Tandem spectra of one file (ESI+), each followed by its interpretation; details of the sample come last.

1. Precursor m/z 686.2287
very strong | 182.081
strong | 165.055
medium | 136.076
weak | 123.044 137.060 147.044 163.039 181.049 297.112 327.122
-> Level 4: C30H40NO17+. It comes off at 1.9 min.
Assigned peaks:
  m/z 137.060 C8H9O2+
  m/z 163.039 C9H7O3+
  m/z 165.055 C9H9O3+
  m/z 181.049 C9H9O4+
  m/z 182.081 C9H12NO3+
  m/z 297.112 C18H17O4+

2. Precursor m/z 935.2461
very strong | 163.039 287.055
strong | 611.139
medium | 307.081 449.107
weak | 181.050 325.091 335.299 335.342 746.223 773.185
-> Ion C42H47O24+, likely [M+H]+ of C42H46O24; structure open. Class: Flavonoids. It comes off at 3.8 min.
Assigned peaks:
  m/z 163.039 C9H7O3+
  m/z 287.055 C15H11O6+
  m/z 307.081 C15H15O7+
  m/z 325.091 C15H17O8+
  m/z 449.107 C21H21O11+
  m/z 611.139 C30H27O14+
Candidates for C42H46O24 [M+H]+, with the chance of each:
  O=C(C=Cc1ccc(O)c(O)c1)OCC1OC(Oc2cc(O)c3c(=O)c(OC4OC(CO)C(O)C(O)C4OC4OC(CO)C(O)C(O)C4O)c(-c4ccc(O)cc4)oc3c2)C(O)C(O)C1O (in silico) (0.13)
  O=C(C=Cc1ccc(O)c(O)c1)OCC1OC(OC2C(Oc3c(-c4ccc(O)cc4)oc4cc(OC5OC(CO)C(O)C(O)C5O)cc(O)c4c3=O)OC(CO)C(O)C2O)C(O)C(O)C1O (0.09)
  O=C(C=Cc1ccc(O)c(O)c1)OCC1OC(Oc2c(-c3ccc(O)cc3)oc3cc(OC4OC(CO)C(O)C(O)C4O)cc(O)c3c2=O)C(OC2OC(CO)C(O)C(O)C2O)C(O)C1O (0.05)
  something else (0.73)

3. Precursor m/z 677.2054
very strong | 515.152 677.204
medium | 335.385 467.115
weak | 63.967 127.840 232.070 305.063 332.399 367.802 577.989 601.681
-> Ion formula C30H38NaO16+; adduct and structure open. It comes off at 3.8 min.
Assigned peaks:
  m/z 232.070 C11H13NaO4+•
  m/z 305.063 C13H14NaO7+
  m/z 467.115 C19H24NaO12+
  m/z 515.152 C24H28NaO11+ (loss of C6H10O5)
  m/z 677.204 C30H38NaO16+ (precursor)

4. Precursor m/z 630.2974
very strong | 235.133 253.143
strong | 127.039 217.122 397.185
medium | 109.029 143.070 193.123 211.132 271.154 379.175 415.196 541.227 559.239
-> Ion C26H48NO16+, likely [M+NH4]+ of C26H44O16; structure open. It comes off at 4.0 min.
Assigned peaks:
  m/z 109.029 C6H5O2+
  m/z 127.039 C6H7O3+
  m/z 143.070 C7H11O3+
  m/z 193.123 C12H17O2+
  m/z 211.132 C12H19O3+
  m/z 217.122 C14H17O2+
  m/z 235.133 C14H19O3+
  m/z 253.143 C14H21O4+
  m/z 271.154 C14H23O5+
  m/z 541.227 C26H37O12+ (loss of H11NO4)
  m/z 559.239 C26H39O13+ (loss of H9NO3)

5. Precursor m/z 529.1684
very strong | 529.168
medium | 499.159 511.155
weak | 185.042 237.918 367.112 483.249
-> Ion C25H30NaO11+, likely [M+Na]+ of C25H30O11; structure open. It comes off at 4.0 min.
Assigned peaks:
  m/z 185.042 C6H10NaO5+
  m/z 499.159 C24H28NaO10+ (loss of CH2O)
  m/z 511.155 C25H28NaO10+ (loss of H2O)
  m/z 529.168 C25H30NaO11+ (precursor)

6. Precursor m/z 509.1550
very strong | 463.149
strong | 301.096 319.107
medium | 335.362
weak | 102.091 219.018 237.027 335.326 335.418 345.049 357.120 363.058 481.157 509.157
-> Unassigned. It comes off at 4.0 min.

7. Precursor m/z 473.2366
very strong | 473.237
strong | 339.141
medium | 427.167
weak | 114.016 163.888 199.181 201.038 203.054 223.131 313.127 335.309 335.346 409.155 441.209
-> Ion C21H38NaO10+, likely [M+Na]+ of C21H38O10; structure open. It comes off at 4.1 min.
Assigned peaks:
  m/z 201.038 C6H10NaO6+
  m/z 223.131 C11H20NaO3+
  m/z 313.127 C13H22NaO7+ (loss of C8H16O3)
  m/z 339.141 C15H24NaO7+ (loss of C6H14O3)
  m/z 441.209 C20H34NaO9+ (loss of CH4O)
  m/z 473.237 C21H38NaO10+ (precursor)

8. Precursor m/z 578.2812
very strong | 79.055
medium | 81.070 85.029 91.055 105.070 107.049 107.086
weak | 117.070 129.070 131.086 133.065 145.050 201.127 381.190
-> Ion C26H44NO13+, likely [M+NH4]+ of C26H40O13; structure open. It comes off at 4.1 min.
Assigned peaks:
  m/z 79.055 C6H7+
  m/z 81.070 C6H9+
  m/z 85.029 C4H5O2+
  m/z 91.055 C7H7+
  m/z 105.070 C8H9+
  m/z 107.049 C7H7O+
  m/z 107.086 C8H11+
  m/z 117.070 C9H9+
  m/z 129.070 C10H9+
  m/z 131.086 C10H11+
  m/z 133.065 C9H9O+
  m/z 145.050 C6H9O4+
  m/z 201.127 C14H17O+
  m/z 381.190 C20H29O7+ (loss of C6H15NO6)

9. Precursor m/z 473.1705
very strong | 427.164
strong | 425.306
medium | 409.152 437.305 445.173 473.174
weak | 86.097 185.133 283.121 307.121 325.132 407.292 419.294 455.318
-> No confident match or formula. It comes off at 4.2 min.

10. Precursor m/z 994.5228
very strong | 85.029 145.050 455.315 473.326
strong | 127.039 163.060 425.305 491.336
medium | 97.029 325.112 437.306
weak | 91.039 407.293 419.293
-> Ion C47H80NO21+, likely [M+NH4]+ of C47H76O21; structure open. It comes off at 4.2 min.
Assigned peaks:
  m/z 85.029 C4H5O2+
  m/z 91.039 C3H7O3+
  m/z 97.029 C5H5O2+
  m/z 127.039 C6H7O3+
  m/z 145.050 C6H9O4+
  m/z 163.060 C6H11O5+
  m/z 325.112 C12H21O10+
  m/z 407.293 C28H39O2+
  m/z 419.293 C29H39O2+
  m/z 425.305 C28H41O3+
  m/z 437.306 C29H41O3+
  m/z 455.315 C29H43O4+
  m/z 473.326 C29H45O5+
  m/z 491.336 C29H47O6+

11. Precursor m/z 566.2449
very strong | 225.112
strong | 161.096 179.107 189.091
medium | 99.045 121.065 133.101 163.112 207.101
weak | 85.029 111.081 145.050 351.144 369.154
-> Ion C24H40NO14+, likely [M+NH4]+ of C24H36O14; structure open. It comes off at 4.2 min.
Assigned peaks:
  m/z 85.029 C4H5O2+
  m/z 99.045 C5H7O2+
  m/z 111.081 C7H11O+
  m/z 121.065 C8H9O+
  m/z 133.101 C10H13+
  m/z 145.050 C6H9O4+
  m/z 161.096 C11H13O+
  m/z 163.112 C11H15O+
  m/z 179.107 C11H15O2+
  m/z 189.091 C12H13O2+
  m/z 207.101 C12H15O3+
  m/z 225.112 C12H17O4+
  m/z 369.154 C18H25O8+ (loss of C6H15NO6)

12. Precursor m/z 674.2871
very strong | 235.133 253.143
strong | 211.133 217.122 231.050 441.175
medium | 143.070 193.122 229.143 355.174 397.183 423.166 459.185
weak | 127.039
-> No annotation. It comes off at 4.2 min.

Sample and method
Source: Platycodon grandiflorus
MS platform: Orbitrap Fusion
Setting: botanical garden, adult live plants
Material: flower
Title: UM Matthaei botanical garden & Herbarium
Tags: Plant peptides
Repository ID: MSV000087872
